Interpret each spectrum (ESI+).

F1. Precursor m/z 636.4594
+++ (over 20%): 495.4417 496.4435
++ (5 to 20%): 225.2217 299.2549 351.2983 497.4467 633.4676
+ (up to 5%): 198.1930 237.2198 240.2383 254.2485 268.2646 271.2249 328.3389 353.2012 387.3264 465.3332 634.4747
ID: phosphatidylethanolamine; PE 28:0; C33H66NO8P; [M+H]+. Sum composition; the individual chains are not resolved. Retention time: 575 s.
Peak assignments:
m/z 225.2217 C15H29O+
m/z 495.4417 C31H59O4+ loss of C2H8NO4P

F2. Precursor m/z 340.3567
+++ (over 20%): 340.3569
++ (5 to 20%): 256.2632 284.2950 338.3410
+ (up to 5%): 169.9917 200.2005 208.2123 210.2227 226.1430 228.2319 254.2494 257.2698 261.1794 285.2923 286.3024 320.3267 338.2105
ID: C22H46NO+; most likely C22H45NO as [M+H]+. No structure assigned. Retention time: 579 s.
Peak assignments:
m/z 200.2005 C12H26NO+ loss of C10H20
m/z 228.2319 C14H30NO+ loss of C8H16
m/z 256.2632 C16H34NO+ loss of C6H12
m/z 284.2950 C18H38NO+ loss of C4H8
m/z 340.3569 C22H46NO+ (precursor)

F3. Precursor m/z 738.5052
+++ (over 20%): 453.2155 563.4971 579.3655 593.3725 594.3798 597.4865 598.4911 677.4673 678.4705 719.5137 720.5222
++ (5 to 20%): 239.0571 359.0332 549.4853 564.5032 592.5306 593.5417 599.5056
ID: Lipid: PE 36:5 (C41H72NO8P, [M+H]+). Sum composition; the individual chains are not resolved. Retention time: 603 s.
Peak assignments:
m/z 239.0571 C14H9NO3+•
m/z 549.4853 C35H65O4+ loss of C6H8NO4P
m/z 579.3655 C32H54NO6P+•
m/z 592.5306 C37H70NO4+ loss of C4H3O4P
m/z 597.4865 C39H65O4+ loss of C2H8NO4P
m/z 599.5056 C39H67O4+ loss of C2H6NO4P

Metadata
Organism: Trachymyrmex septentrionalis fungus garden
Acquired on: maXis
Run details: material: fungus garden; method: C18 reversed phase, ESI, maXis Q-TOF; extract: dichloromethane/methanol
Study: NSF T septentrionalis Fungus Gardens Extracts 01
